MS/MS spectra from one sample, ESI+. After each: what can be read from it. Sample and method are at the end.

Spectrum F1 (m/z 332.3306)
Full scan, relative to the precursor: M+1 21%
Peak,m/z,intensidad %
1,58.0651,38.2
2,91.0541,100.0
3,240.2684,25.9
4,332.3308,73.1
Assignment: [M]+ of C23H42N: Benzyl-dimethyl-tetradecylammonium, CCCCCCCCCCCCCC[N+](C)(C)Cc1ccccc1, or an isomer much like it. Elutes at 2.5 min. Energy setting: 50.
Fragment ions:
- 58.0651 C3H8N+
- 91.0541 C7H7+
- 240.2684 C16H34N+ loss of C7H8
- 332.3308 precursor
Possible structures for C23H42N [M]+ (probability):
- Benzyl-dimethyl-tetradecylammonium, CCCCCCCCCCCCCC[N+](C)(C)Cc1ccccc1 (97%)
- none of these (3%)

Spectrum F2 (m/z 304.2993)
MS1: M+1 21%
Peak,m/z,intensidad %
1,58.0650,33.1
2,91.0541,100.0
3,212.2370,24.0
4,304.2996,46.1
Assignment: [M]+ of C21H38N: Benzododecinium, CCCCCCCCCCCC[N+](C)(C)Cc1ccccc1, or an isomer much like it. Likely class: Benzene and substituted derivatives. Elutes at 2.5 min. Energy setting: 50.
Fragment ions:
- 58.0650 C3H8N+
- 91.0541 C7H7+
- 212.2370 C14H30N+ loss of C7H8
- 304.2996 precursor
Possible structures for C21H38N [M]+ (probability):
- Benzododecinium, CCCCCCCCCCCC[N+](C)(C)Cc1ccccc1 (97%)
- none of these (3%)

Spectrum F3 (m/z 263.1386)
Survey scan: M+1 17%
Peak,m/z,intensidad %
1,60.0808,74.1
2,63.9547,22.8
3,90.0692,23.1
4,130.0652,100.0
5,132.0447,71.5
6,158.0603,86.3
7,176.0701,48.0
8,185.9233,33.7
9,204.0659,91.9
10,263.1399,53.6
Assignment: Composition C14H19N2O3+; not identified further. Elutes at 2.5 min. Energy setting: 50.
Fragment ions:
- 60.0808 C3H10N+
- 130.0652 C9H8N+ loss of C5H11NO3
- 132.0447 C8H6NO+ loss of C6H13NO2
- 158.0603 C10H8NO+ loss of C4H11NO2
- 176.0701 C10H10NO2+ loss of C4H9NO
- 204.0659 C11H10NO3+ loss of C3H9N
- 263.1399 precursor

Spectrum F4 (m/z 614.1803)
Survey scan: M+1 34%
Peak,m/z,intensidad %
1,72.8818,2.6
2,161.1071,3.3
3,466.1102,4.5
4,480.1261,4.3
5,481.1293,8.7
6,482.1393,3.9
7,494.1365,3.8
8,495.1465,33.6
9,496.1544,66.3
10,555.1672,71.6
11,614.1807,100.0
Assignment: Unknown. Elutes at 2.5 min. Energy setting: 50.

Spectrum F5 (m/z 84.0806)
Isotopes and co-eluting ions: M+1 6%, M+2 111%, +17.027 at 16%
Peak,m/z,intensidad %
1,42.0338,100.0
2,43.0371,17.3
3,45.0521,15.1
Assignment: Composition C5H10N+; not identified further. May be an in-source fragment. Elutes at 2.6 min. Energy setting: 50.
Fragment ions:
- 42.0338 C2H4N+ loss of C3H6

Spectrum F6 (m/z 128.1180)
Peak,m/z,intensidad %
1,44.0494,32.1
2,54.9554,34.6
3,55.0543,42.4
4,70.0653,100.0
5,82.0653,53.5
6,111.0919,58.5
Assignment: Composition C6H14N3+; not identified further. Elutes at 2.6 min. Energy setting: 50.
Fragment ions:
- 44.0494 C2H6N+ loss of C4H8N2
- 55.0543 C4H7+ loss of C2H7N3
- 70.0653 C4H8N+ loss of C2H6N2
- 82.0653 C5H8N+ loss of CH6N2
- 111.0919 C6H11N2+ loss of NH3

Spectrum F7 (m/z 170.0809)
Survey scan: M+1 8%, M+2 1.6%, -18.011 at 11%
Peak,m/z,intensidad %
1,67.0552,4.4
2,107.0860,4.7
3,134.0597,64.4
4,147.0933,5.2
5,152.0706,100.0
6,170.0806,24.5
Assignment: Ion C8H12NO3+, likely [M+H]+ of C8H11NO3; structure open. Elutes at 2.6 min. Energy setting: 50.
Fragment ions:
- 67.0552 C5H7+ loss of C3H5NO3
- 134.0597 C8H8NO+ loss of 2 H2O
- 152.0706 C8H10NO2+ loss of H2O
- 170.0806 precursor
Possible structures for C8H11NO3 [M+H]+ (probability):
- pyridoxine, Cc1ncc(CO)c(CO)c1O (49%)
- 2,5-bis(hydroxymethyl)-4-methylpyridin-3-ol, Cc1c(CO)cnc(CO)c1O (6%)
- 1-(5-amino-2-hydroxyphenyl)ethane-1,1-diol, CC(O)(O)c1cc(N)ccc1O (4%)
- none of these (41%)

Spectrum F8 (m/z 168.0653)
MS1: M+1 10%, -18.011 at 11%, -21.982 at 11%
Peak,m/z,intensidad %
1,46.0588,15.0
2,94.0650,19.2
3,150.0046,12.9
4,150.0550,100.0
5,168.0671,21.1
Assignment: Ion C8H10NO3+, likely [M+H]+ of C8H9NO3; structure open. Elutes at 2.6 min. Energy setting: 50.
Fragment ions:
- 94.0650 C6H8N+ loss of C2H2O3
- 150.0550 C8H8NO2+ loss of H2O
- 168.0671 precursor
Possible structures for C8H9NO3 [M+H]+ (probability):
- 2-Amino-3-methoxybenzoic acid, COc1cccc(C(=O)O)c1N (37%)
- Pyridoxal, Cc1ncc(CO)c(C=O)c1O (5%)
- none of these (58%)

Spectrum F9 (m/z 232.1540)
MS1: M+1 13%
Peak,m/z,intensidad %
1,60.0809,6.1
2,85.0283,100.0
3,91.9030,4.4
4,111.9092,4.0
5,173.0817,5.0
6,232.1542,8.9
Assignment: Level 3: CAR 4:0 | C11H21NO4 | [M+H]+. Elutes at 2.6 min. Energy setting: 50.
Fragment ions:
- 60.0809 C3H10N+ loss of C8H12O4
- 85.0283 C4H5O2+ loss of C7H17NO2
- 232.1542 precursor

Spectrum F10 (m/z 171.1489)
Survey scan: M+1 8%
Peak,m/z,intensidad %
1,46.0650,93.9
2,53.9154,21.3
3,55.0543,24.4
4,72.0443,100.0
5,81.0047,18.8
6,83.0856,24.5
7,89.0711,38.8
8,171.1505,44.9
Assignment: C9H18N2O, seen as [M+H]+; assigned to 3-Cyclohexyl-1,1-dimethylurea, CN(C)C(=O)NC1CCCCC1. Elutes at 2.6 min. Energy setting: 50.
Fragment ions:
- 46.0650 C2H8N+ loss of C7H11NO
- 55.0543 C4H7+ loss of C5H12N2O
- 72.0443 C3H6NO+ loss of C6H13N
- 83.0856 C6H11+ loss of C3H8N2O
- 89.0711 C3H9N2O+ loss of C6H10
- 171.1505 precursor
Possible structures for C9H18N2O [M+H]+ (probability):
- 3-Cyclohexyl-1,1-dimethylurea, CN(C)C(=O)NC1CCCCC1 (92%)
- none of these (8%)

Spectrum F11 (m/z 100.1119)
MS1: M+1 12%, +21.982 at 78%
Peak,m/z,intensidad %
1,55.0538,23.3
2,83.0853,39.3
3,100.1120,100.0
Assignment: Composition C6H14N+; not identified further. Elutes at 2.6 min. Energy setting: 50.
Fragment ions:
- 55.0538 C4H7+ loss of C2H7N
- 83.0853 C6H11+ loss of NH3
- 100.1120 precursor

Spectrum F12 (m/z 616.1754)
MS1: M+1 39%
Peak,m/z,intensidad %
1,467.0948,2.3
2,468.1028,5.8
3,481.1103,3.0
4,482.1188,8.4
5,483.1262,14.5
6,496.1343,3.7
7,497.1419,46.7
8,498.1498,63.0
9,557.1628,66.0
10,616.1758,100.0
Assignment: No annotation. Elutes at 2.6 min. Energy setting: 50.

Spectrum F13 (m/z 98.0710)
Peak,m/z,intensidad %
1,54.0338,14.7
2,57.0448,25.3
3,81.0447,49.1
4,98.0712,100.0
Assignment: Composition C4H8N3+; not identified further. Elutes at 2.6 min. Energy setting: 50.
Fragment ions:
- 54.0338 C3H4N+ loss of CH4N2
- 57.0448 C2H5N2+ loss of C2H3N
- 81.0447 C4H5N2+ loss of NH3
- 98.0712 precursor

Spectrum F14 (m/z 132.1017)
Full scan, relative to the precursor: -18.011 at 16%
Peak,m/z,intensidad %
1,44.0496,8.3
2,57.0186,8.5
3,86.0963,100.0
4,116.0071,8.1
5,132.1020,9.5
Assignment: Ion C6H14NO2+, likely [M+H]+ of C6H13NO2; structure open. Likely class: Carboxylic acids and derivatives. Elutes at 2.6 min. Energy setting: 50.
Fragment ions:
- 44.0496 C2H6N+ loss of C4H8O2
- 86.0963 C5H12N+ loss of CH2O2
- 132.1020 precursor
Possible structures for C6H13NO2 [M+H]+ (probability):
- Leucine, CC(C)CC(N)C(=O)O (14%)
- none of these (86%)

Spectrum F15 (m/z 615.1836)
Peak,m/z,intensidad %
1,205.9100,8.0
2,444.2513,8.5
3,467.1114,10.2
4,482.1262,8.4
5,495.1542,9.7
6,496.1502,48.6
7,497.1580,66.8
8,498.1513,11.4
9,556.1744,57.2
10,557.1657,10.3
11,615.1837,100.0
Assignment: Not annotated. Elutes at 2.6 min. Energy setting: 50.

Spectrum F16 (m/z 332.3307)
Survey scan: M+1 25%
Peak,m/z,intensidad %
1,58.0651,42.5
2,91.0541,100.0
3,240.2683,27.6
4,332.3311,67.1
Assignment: [M]+ of C23H42N: Benzyl-dimethyl-tetradecylammonium, CCCCCCCCCCCCCC[N+](C)(C)Cc1ccccc1, or an isomer much like it. Elutes at 2.6 min. Energy setting: 50.
Fragment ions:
- 58.0651 C3H8N+
- 91.0541 C7H7+
- 240.2683 C16H34N+ loss of C7H8
- 332.3311 precursor
Possible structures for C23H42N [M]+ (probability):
- Benzyl-dimethyl-tetradecylammonium, CCCCCCCCCCCCCC[N+](C)(C)Cc1ccccc1 (97%)
- none of these (3%)

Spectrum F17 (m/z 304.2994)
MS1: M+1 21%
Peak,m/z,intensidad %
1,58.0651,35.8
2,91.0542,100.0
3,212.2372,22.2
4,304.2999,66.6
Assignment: [M]+ of C21H38N: Benzododecinium, CCCCCCCCCCCC[N+](C)(C)Cc1ccccc1, or an isomer much like it. Likely class: Benzene and substituted derivatives. Elutes at 2.6 min. Energy setting: 50.
Fragment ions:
- 58.0651 C3H8N+
- 91.0542 C7H7+
- 212.2372 C14H30N+ loss of C7H8
- 304.2999 precursor
Possible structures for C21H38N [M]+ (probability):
- Benzododecinium, CCCCCCCCCCCC[N+](C)(C)Cc1ccccc1 (97%)
- none of these (3%)

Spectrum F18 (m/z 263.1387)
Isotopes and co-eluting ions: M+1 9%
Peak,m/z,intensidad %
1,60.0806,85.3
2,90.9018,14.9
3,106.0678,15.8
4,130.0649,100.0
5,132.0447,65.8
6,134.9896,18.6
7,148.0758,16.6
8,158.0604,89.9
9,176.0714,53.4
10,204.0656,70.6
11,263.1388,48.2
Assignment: Composition C14H19N2O3+; not identified further. Elutes at 2.6 min. Energy setting: 50.
Fragment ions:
- 60.0806 C3H10N+
- 130.0649 C9H8N+ loss of C5H11NO3
- 132.0447 C8H6NO+ loss of C6H13NO2
- 148.0758 C9H10NO+ loss of C5H9NO2
- 158.0604 C10H8NO+ loss of C4H11NO2
- 176.0714 C10H10NO2+ loss of C4H9NO
- 204.0656 C11H10NO3+ loss of C3H9N
- 263.1388 precursor

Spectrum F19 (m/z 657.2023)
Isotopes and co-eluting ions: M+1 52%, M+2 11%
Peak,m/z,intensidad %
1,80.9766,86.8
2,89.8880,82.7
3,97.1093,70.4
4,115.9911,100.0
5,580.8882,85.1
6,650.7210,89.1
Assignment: Unknown. Elutes at 2.6 min. Energy setting: 50.

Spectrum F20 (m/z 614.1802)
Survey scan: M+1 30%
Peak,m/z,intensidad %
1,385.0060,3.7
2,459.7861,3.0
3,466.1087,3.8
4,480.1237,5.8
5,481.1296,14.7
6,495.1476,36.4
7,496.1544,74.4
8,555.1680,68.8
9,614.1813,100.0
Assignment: Not annotated. Elutes at 2.6 min. Energy setting: 50.

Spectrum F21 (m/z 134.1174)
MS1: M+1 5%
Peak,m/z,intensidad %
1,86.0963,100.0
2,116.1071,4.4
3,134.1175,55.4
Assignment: Composition C6H16NO2+; not identified further. Likely class: Organonitrogen compounds. Elutes at 2.6 min. Energy setting: 50.
Fragment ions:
- 86.0963 C5H12N+ loss of CH4O2
- 116.1071 C6H14NO+ loss of H2O
- 134.1175 precursor

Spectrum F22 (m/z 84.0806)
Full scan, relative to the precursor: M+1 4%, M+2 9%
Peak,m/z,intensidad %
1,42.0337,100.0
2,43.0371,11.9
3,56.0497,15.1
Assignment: Composition C5H10N+; not identified further. May be an in-source fragment. Elutes at 2.6 min. Energy setting: 50.
Fragment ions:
- 42.0337 C2H4N+ loss of C3H6
- 56.0497 C3H6N+ loss of C2H4

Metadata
Acquired on: Thermo Orbitrap Exploris 240
This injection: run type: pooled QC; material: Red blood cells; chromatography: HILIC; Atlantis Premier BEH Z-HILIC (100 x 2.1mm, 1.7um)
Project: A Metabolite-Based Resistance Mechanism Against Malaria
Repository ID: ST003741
